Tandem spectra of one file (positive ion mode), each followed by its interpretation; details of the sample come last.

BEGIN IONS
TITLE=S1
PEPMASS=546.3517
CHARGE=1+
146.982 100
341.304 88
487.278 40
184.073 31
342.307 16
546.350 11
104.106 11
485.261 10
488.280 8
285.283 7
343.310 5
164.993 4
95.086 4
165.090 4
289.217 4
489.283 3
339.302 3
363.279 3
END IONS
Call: The ion is C26H54NNaO7P+. Likely class: Glycerophospholipids. Confidence 1.00. Observed at 6.3 min.
Annotated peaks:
95.086 = C7H11+
104.106 = C5H14NO+
146.982 = C2H5NaO4P+
341.304 = C21H41O3+
487.278 = C23H45NaO7P+ (loss of C3H9N)
546.350 = precursor

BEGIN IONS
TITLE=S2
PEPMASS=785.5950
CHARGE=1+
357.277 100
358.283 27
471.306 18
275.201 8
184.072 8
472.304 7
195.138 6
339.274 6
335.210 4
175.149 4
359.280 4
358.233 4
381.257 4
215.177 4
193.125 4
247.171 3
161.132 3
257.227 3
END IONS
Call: The ion is C48H81O8+. Likely class: Steroids and steroid derivatives. Confidence 0.98. Observed at 5.6 min.
Annotated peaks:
175.149 = C13H19+
195.138 = C12H19O2+
275.201 = C18H27O2+
357.277 = C24H37O2+
471.306 = C29H43O5+

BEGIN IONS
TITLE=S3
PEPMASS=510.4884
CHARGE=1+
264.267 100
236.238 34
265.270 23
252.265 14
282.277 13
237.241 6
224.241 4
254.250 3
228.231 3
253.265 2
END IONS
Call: Cer 32:1;O2, C32H63NO3, [M+H]+; ceramide by its class-specific fragments. Observed at 9.0 min.
Annotated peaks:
236.238 = C16H30N+
264.267 = C18H34N+
282.277 = C18H36NO+

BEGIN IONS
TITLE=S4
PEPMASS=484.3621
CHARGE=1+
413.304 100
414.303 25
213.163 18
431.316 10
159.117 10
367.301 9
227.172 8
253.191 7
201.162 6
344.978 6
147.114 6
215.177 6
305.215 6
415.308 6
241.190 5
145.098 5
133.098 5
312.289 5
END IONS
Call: The ion is C27H50NO6+. Likely class: Steroids and steroid derivatives. Confidence 0.99. Observed at 5.3 min.
Annotated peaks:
159.117 = C12H15+
201.162 = C15H21+
213.163 = C16H21+
312.289 = C19H38NO2+
367.301 = C26H39O+
413.304 = C27H41O3+ (loss of H9NO3)
414.303 = C26H40NO3+ (loss of CH10O3)
431.316 = C27H43O4+ (loss of 2 H2O + NH3)

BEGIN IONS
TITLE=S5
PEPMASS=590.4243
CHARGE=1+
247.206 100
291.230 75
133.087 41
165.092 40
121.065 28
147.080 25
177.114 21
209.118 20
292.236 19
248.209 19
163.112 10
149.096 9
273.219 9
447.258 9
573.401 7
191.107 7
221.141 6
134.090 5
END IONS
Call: The ion is C31H60NO9+. Likely class: Benzene and substituted derivatives. Confidence 1.00. Observed at 6.5 min.
Annotated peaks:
121.065 = C8H9O+
147.080 = C10H11O+
149.096 = C10H13O+
163.112 = C11H15O+
165.092 = C10H13O2+
191.107 = C12H15O2+
209.118 = C12H17O3+
247.206 = C17H27O+
273.219 = C19H29O+
291.230 = C19H31O2+
447.258 = C22H39O9+
573.401 = C31H57O9+ (loss of NH3)

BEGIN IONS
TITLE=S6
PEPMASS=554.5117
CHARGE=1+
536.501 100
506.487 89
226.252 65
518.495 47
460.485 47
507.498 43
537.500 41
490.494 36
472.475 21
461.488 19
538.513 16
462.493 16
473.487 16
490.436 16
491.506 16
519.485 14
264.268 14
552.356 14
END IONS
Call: Likely formula C34H67NO4 ([M+H]+, ion C34H68NO4+). Likely class: Sphingolipids. Confidence 0.96. Observed at 8.1 min.
Annotated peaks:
226.252 = C15H32N+
264.268 = C18H34N+
460.485 = C32H62N+ (loss of C2H6O4)
472.475 = C29H62NO3+ (loss of C5H6O)
490.494 = C33H64NO+ (loss of CH2O2 + H2O)
518.495 = C34H64NO2+ (loss of 2 H2O)
536.501 = C34H66NO3+ (loss of H2O)

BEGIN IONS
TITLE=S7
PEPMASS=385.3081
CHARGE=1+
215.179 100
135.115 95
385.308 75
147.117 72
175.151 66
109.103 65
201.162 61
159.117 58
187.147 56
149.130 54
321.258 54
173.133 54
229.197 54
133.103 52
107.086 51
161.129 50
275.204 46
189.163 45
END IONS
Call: The ion is C26H41O2+. Likely class: Steroids and steroid derivatives. Confidence 0.97. Observed at 6.8 min.
Annotated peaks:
107.086 = C8H11+
147.117 = C11H15+
159.117 = C12H15+
173.133 = C13H17+
187.147 = C14H19+
189.163 = C14H21+
201.162 = C15H21+
215.179 = C16H23+
321.258 = C24H33+ (loss of C2H8O2)
385.308 = precursor

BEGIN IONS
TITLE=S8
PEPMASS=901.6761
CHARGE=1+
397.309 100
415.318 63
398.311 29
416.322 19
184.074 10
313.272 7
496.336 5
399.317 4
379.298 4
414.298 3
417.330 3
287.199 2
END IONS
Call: The ion is C54H93O10+. Likely class: Steroids and steroid derivatives. Confidence 0.98. Observed at 5.8 min.
Annotated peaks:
313.272 = C19H37O3+
397.309 = C27H41O2+
415.318 = C27H43O3+
Ranked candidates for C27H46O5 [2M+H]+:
trihydroxycholestanoic acid, CC(CCCC(C)C1CCC2C3C(O)CC4CC(O)CCC4(C)C3CC(O)C12C)C(=O)O (30%)
CCC1C(O)C2C(CC(O)C3(C)C(C(C)CC(C)C(=O)O)CCC23)C2(C)CCC(O)CC12 (6%)
CC(CCCC(C)C1CC(O)C2C3C(O)CC4CC(O)CCC4(C)C3CCC12C)C(=O)O (4%)
none of these (60%)

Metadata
Source given for the study: animalia
Mass spectrometer: maXis
Preparation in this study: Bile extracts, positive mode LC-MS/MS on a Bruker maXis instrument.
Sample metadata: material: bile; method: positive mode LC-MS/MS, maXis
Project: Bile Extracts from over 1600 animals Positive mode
Keywords: Bile Acids, Animals, Bile Salts
